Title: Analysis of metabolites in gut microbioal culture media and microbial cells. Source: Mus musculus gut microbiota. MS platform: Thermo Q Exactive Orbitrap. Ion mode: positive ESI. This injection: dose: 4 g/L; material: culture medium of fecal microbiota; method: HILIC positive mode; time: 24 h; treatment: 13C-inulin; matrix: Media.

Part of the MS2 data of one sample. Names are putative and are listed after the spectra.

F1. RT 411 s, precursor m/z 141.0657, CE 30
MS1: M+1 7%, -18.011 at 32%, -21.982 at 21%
TOP [60-100%]: 123.055 [C6H7N2O+ (loss of H2O)] | HIGH [25-60%]: 141.066 [C6H9N2O2+ precursor] | MID [5-25%]: 81.045 [C4H5N2+ (loss of C2H4O2)] 95.061 [C5H7N2+ (loss of CH2O2)] 124.059
F2. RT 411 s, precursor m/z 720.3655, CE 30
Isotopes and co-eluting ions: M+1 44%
TOP [60-100%]: 110.071 [C5H8N3+] 235.119 253.129 577.308 [C26H41N8O7+] 605.303 [C27H41N8O8+] | HIGH [25-60%]: 129.102 [C6H13N2O+] 156.077 [C6H10N3O2+] 251.150 440.250 450.234 468.244 492.219 578.311 606.306 623.314 [C27H43N8O9+ (loss of C5H7NO)] 720.367 [C32H50N9O10+ precursor] | MID [5-25%]: 84.081 [C5H10N+] 86.097 [C5H12N+] 116.071 [C5H10NO2+] 138.066 [C6H8N3O+] 166.061 [C7H8N3O2+] 207.149 [C12H19N2O+] 221.139 223.155 236.122 254.132 269.160 337.150 351.249 355.161 379.245 447.197 451.237 469.248 493.223 624.316
F3. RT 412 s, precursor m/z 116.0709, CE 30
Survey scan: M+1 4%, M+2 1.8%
TOP [60-100%]: 72.081 [C4H10N+ (loss of CO2)] | HIGH [25-60%]: 70.066 [C4H8N+ (loss of CH2O2)] | MID [5-25%]: 55.055 [C4H7+ (loss of CH3NO2)] 116.071 [C5H10NO2+ precursor] | LOW [0-5%]: 71.069
F4. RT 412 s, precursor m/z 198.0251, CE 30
TOP [60-100%]: 108.978 [C2H5OS2+ (loss of C3H7NO2)] | HIGH [25-60%]: 73.029 [C3H5O2+] 120.011 [C3H6NO2S+ (loss of C2H6OS)] 180.999 [C5H9O3S2+ (loss of NH3)] | MID [5-25%]: 70.066 [C4H8N+] 72.073 74.007 [C2H4NS+] 83.061 90.968 [C2H3S2+] 116.071 [C5H10NO2+ (loss of H2OS2)] 118.077 126.055 134.091 148.034 150.049 151.983 [C3H6NO2S2+ (loss of C2H6O)] 152.020 [C4H10NOS2+ (loss of CH2O2)] 152.092 155.090 161.037 181.061 196.080 198.023 [C5H12NO3S2+ precursor] | LOW [0-5%]: 72.081 [C4H10N+] 74.024 101.060 102.029 133.042 149.110 150.086 152.082 154.087 171.076 180.077 196.061 196.118
F5. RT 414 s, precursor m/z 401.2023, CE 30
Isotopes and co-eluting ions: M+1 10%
TOP [60-100%]: 72.081 [C4H10N+] | HIGH [25-60%]: 116.071 [C5H10NO2+] 187.071 [C7H11N2O4+] | MID [5-25%]: 159.076 [C6H11N2O3+] 215.139 [C10H19N2O3+] 241.118 [C11H17N2O4+] | LOW [0-5%]: 55.055 70.066 [C4H8N+] 73.085 86.097 118.086 [C5H12NO2+] 130.086 188.075 258.145 286.139
F6. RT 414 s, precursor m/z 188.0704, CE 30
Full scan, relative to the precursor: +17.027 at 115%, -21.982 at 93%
TOP [60-100%]: 146.060 [C9H8NO+ (loss of C2H2O)] | HIGH [25-60%]: 188.070 [C11H10NO2+ precursor] | MID [5-25%]: 70.066 84.081 86.097 100.076 116.071 118.065 [C8H8N+ (loss of C3H2O2)] 126.091 128.071 130.050 140.143 142.086 144.081 [C10H10N+ (loss of CO2)] 147.063 170.060 [C11H8NO+ (loss of H2O)] | LOW [0-5%]: 60.045 72.081 84.045 101.060 102.083 112.076 114.092 116.034 130.086 142.069 143.081 143.118 144.102 145.084 186.149
F7. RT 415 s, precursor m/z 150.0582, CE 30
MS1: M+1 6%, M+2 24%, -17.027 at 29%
TOP [60-100%]: 74.024 [C2H4NO2+ (loss of C3H8S)] 104.053 [C4H10NS+ (loss of CH2O2)] 133.032 [C5H9O2S+ (loss of NH3)] | HIGH [25-60%]: 56.050 [C3H6N+ (loss of C2H6O2S)] 102.029 148.034 | MID [5-25%]: 58.996 61.011 [C2H5S+ (loss of C3H7NO2)] 74.061 [C3H8NO+ (loss of C2H4OS)] 84.081 86.990 102.055 [C4H8NO2+ (loss of CH4S)] 102.092 104.024 105.001 [C3H5O2S+ (loss of C2H7N)] 105.056 130.086 134.035 148.097 150.058 [C5H12NO2S+ precursor] | LOW [0-5%]: 58.066 75.028 87.027 [C4H7S+ (loss of CH5NO2)] 95.050 103.032 113.060 131.090
F8. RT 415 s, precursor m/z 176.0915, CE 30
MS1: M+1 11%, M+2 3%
TOP [60-100%]: 112.076 [C6H10NO+ (loss of CH2O2 + H2O)] 130.086 [C6H12NO2+ (loss of CH2O2)] 176.092 [C7H14NO4+ precursor] | HIGH [25-60%]: 158.081 [C7H12NO3+ (loss of H2O)] | MID [5-25%]: 60.045 [C2H6NO+] 70.066 [C4H8N+] 84.045 [C4H6NO+ (loss of C3H8O3)] 106.050 [C3H8NO3+ (loss of C4H6O)] 113.079 114.037 114.083 116.071 [C5H10NO2+ (loss of C2H4O2)] 130.050 [C5H8NO3+ (loss of C2H6O)] 130.107 130.141 131.089 132.011 160.006 160.043 | LOW [0-5%]: 71.050 [C4H7O+] 74.061 74.088 85.029 86.006 102.055 [C4H8NO2+ (loss of C3H6O2)] 102.083 114.001 128.108 129.104 131.034 131.082 136.106 140.070 147.076 159.084 160.097
F9. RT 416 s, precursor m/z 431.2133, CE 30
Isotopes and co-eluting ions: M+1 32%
TOP [60-100%]: 86.097 [C5H12N+] | HIGH [25-60%]: 72.081 [C4H10N+] 116.071 [C5H10NO2+] | MID [5-25%]: 70.066 [C4H8N+] 87.100 118.086 [C5H12NO2+] 130.086 [C6H12NO2+] 203.066 [C7H11N2O5+] 270.144 [C12H20N3O4+] | LOW [0-5%]: 84.081 89.098 117.074 129.102 [C6H13N2O+] 136.106 150.077 175.071 185.056 [C7H9N2O4+] 199.071 [C8H11N2O4+] 202.016 215.139 217.082 [C8H13N2O5+] 219.043 229.154 [C11H21N2O3+] 251.115 288.155 298.139 [C13H20N3O5+]
F10. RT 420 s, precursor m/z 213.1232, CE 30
TOP [60-100%]: 70.066 [C4H8N+] 141.000 | HIGH [25-60%]: 116.071 [C5H10NO2+ (loss of C5H7NO)] 158.027 213.123 [C10H17N2O3+ precursor] | MID [5-25%]: 53.039 [C4H5+] 57.071 [C4H9+] 71.069 72.081 [C4H10N+] 90.092 [C4H12NO+] 95.050 [C6H7O+] 105.045 [C6H5N2+] | LOW [0-5%]: 77.039 84.045 84.081 110.071 123.011 142.004 166.097 168.069 169.060 195.040 195.076 197.092
F11. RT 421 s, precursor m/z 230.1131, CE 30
TOP [60-100%]: 184.108 [C8H14N3O2+ (loss of CH2O2)] | HIGH [25-60%]: 70.066 [C4H8N+] 230.113 [C9H16N3O4+ precursor] | MID [5-25%]: 74.061 [C3H8NO+] 84.045 [C4H6NO+] 107.053 112.087 [C5H10N3+] 116.071 [C5H10NO2+] 122.027 128.053 140.071 [C7H10NO2+ (loss of C2H6N2O2)] 167.081 [C8H11N2O2+ (loss of CH5NO2)] 169.061 [C7H9N2O3+ (loss of C2H7NO)] 170.075 172.042 185.111 195.040 195.076 [C9H11N2O3+ (loss of H2O + NH3)] 213.087 [C9H13N2O4+ (loss of NH3)] 214.064 228.032 | LOW [0-5%]: 72.081 84.081 86.097 100.104 102.029 102.038 115.087 [C5H11N2O+] 123.079 140.082 141.066 148.034 149.071 166.097 [C8H12N3O+ (loss of CH2O2 + H2O)] 185.092 [C8H13N2O3+ (loss of CH3NO)] 212.066
F12. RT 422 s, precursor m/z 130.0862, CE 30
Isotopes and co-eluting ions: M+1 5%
TOP [60-100%]: 84.081 [C5H10N+ (loss of CH2O2)] 130.086 [C6H12NO2+ precursor] | MID [5-25%]: 70.066 [C4H8N+ (loss of C2H4O2)] 74.024 [C2H4NO2+ (loss of C4H8)] 84.045 [C4H6NO+ (loss of C2H6O)] 85.085 86.097 [C5H12N+ (loss of CO2)]
F13. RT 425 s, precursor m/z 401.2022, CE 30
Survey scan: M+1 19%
TOP [60-100%]: 72.082 [C4H10N+] | HIGH [25-60%]: 116.071 [C5H10NO2+] 187.071 [C7H11N2O4+] | MID [5-25%]: 70.066 [C4H8N+] 159.076 [C6H11N2O3+] 215.139 [C10H19N2O3+] 241.118 [C11H17N2O4+] | LOW [0-5%]: 55.055 73.085 117.074 118.086 188.075 258.145 286.139
F14. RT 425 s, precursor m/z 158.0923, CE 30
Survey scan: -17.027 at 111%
TOP [60-100%]: 72.081 [C4H10N+ (loss of C2H2N2O2)] 158.092 [C6H12N3O2+ precursor] | HIGH [25-60%]: 116.071 [C5H10NO2+ (loss of CH2N2)] 118.086 [C5H12NO2+ (loss of CN2)] | MID [5-25%]: 70.066 [C4H8N+ (loss of C2H4N2O2)] 84.045 [C4H6NO+ (loss of C2H6N2O)] 112.087 [C5H10N3+ (loss of CH2O2)] 114.037 141.000 | LOW [0-5%]: 53.039 55.055 84.081 89.108 95.050 95.061 101.060 102.055 105.045 111.092 112.076 114.001 115.087 117.074 139.050 141.066 142.065
F15. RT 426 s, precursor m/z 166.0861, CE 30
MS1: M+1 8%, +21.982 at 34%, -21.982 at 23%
TOP [60-100%]: 120.081 [C8H10N+ (loss of CH2O2)] | MID [5-25%]: 74.024 [C2H4NO2+ (loss of C7H8)] 80.050 [C5H6N+ (loss of C4H6O2)] 87.045 [C4H7O2+ (loss of C5H5N)] 119.072 121.084 166.086 [C9H12NO2+ precursor] | LOW [0-5%]: 56.050 72.082 75.027 76.095 101.098 102.055 103.059 104.062 120.111 121.096 122.100 131.049 [C9H7O+ (loss of H2O + NH3)] 149.027 149.060 164.113
F16. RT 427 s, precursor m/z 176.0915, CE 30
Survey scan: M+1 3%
TOP [60-100%]: 112.076 [C6H10NO+ (loss of CH2O2 + H2O)] 130.086 [C6H12NO2+ (loss of CH2O2)] 176.092 [C7H14NO4+ precursor] | HIGH [25-60%]: 158.081 [C7H12NO3+ (loss of H2O)] | MID [5-25%]: 70.066 [C4H8N+] 74.088 84.045 [C4H6NO+ (loss of C3H8O3)] 87.010 102.083 113.079 114.037 114.083 130.123 131.090 160.006 160.043 160.097 | LOW [0-5%]: 60.045 71.050 74.061 85.029 86.006 100.076 114.001 116.071 120.066 128.108 130.043 130.050 130.107 130.141 131.034 132.011 133.015 159.084 174.096
F17. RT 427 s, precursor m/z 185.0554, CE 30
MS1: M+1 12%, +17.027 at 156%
TOP [60-100%]: 115.050 [C4H7N2O2+ (loss of C3H2O2)] 140.143 143.045 [C5H7N2O3+ (loss of C2H2O)] | HIGH [25-60%]: 85.040 [C3H5N2O+] 185.056 [C7H9N2O4+ precursor] | MID [5-25%]: 70.029 [C3H4NO+] 70.066 [C4H8N+] 72.081 84.081 86.097 88.066 111.056 [C5H7N2O+ (loss of C2H2O3)] 112.076 122.071 123.117 138.066 139.086 144.048 156.088 183.114 | LOW [0-5%]: 58.066 69.071 104.061 113.035 113.108 119.072 137.079 138.122 141.139 155.045 157.097 165.105 167.081 168.096 168.138 183.092
F18. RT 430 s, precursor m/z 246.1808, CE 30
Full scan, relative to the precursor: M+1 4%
TOP [60-100%]: 72.081 [C4H10N+] 147.113 [C6H15N2O2+ (loss of C5H9NO)] | HIGH [25-60%]: 70.066 [C4H8N+] 84.081 [C5H10N+] 98.097 [C6H12N+] 100.103 115.123 [C6H15N2+] 183.149 [C10H19N2O+ (loss of CH5NO2)] 246.181 [C11H24N3O3+ precursor] | MID [5-25%]: 86.097 [C5H12N+] 99.100 115.114 116.071 [C5H10NO2+] 116.126 117.130 130.086 [C6H12NO2+] 132.011 147.076 [C5H11N2O3+ (loss of C6H13N)] 148.116 | LOW [0-5%]: 71.069 73.085 100.076 129.102 130.050 133.015 144.102 184.152 195.113 201.069 201.123 227.102 244.129

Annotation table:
F1 (141.0657): Ion formula C6H9N2O2+; adduct and structure open. Class: Azoles.
F2 (720.3655): Likely formula C32H49N9O10 ([M+H]+, ion C32H50N9O10+).
F3 (116.0709): Likely formula C5H9NO2 ([M+H]+, ion C5H10NO2+).
Possible structures for C5H9NO2 [M+H]+ (probability): Proline, O=C(O)C1CCCN1, p=0.31; 2-imino-3-methylbutanoic acid, CC(C)C(=N)C(=O)O, p=0.05; 2-iminopentanoic acid, CCCC(=N)C(=O)O, p=0.04; none of these, p=0.60
F4 (198.0251): Likely formula C5H11NO3S2 ([M+H]+, ion C5H12NO3S2+). Class: Carboxylic acids and derivatives.
Possible structures for C5H11NO3S2 [M+H]+ (probability): S-(2-Hydroxyethylmercapto)-cysteine, NC(CSSCCO)C(=O)O, p=0.46; CC(O)SSCC(N)C(=O)O (in silico), p=0.03; none of these, p=0.51
F5 (401.2023): Likely formula C17H28N4O7 ([M+H]+, ion C17H29N4O7+).
F6 (188.0704): Ion formula C11H10NO2+; adduct and structure open.
F7 (150.0582): C5H11NO2S, [M+H]+: Methionine or an isomer (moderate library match). CSCCC(N)C(=O)O
F8 (176.0915): Likely formula C7H13NO4 ([M+H]+, ion C7H14NO4+). Class: Carboxylic acids and derivatives.
Possible structures for C7H13NO4 [M+H]+ (probability): 2-(ethylamino)pentanedioic acid, CCNC(CCC(=O)O)C(=O)O, p=0.13; none of these, p=0.87
F9 (431.2133): Likely formula C18H30N4O8 ([M+H]+, ion C18H31N4O8+).
Possible structures for C18H30N4O8 [M+H]+ (probability): CC(C)CC(NC(=O)C(CC(=O)O)NC(=O)C(N)CO)C(=O)N1CCCC1C(=O)O (in silico), p=0.09; CCC(C)C(NC(=O)C(CC(=O)O)NC(=O)C(N)CO)C(=O)N1CCCC1C(=O)O (in silico), p=0.03; none of these, p=0.88
F10 (213.1232): Likely formula C10H16N2O3 ([M+H]+, ion C10H17N2O3+). Class: Carboxylic acids and derivatives.
Possible structures for C10H16N2O3 [M+H]+ (probability): Pro-Pro, O=C(O)C1CCCN1C(=O)C1CCCN1, p=0.48; none of these, p=0.52
F11 (230.1131): Ion formula C9H16N3O4+; adduct and structure open.
F12 (130.0862): Ion formula C6H12NO2+; adduct and structure open.
F13 (401.2022): Likely formula C17H28N4O7 ([M+H]+, ion C17H29N4O7+).
F14 (158.0923): Ion formula C6H12N3O2+; adduct and structure open.
F15 (166.0861): Ion formula C9H12NO2+; adduct and structure open.
F16 (176.0915): Likely formula C7H13NO4 ([M+H]+, ion C7H14NO4+).
Possible structures for C7H13NO4 [M+H]+ (probability): 2-(ethylamino)pentanedioic acid, CCNC(CCC(=O)O)C(=O)O, p=0.13; none of these, p=0.87
F17 (185.0554): Ion formula C7H9N2O4+; adduct and structure open.
F18 (246.1808): Likely formula C11H23N3O3 ([M+H]+, ion C11H24N3O3+). Class: Carboxylic acids and derivatives.
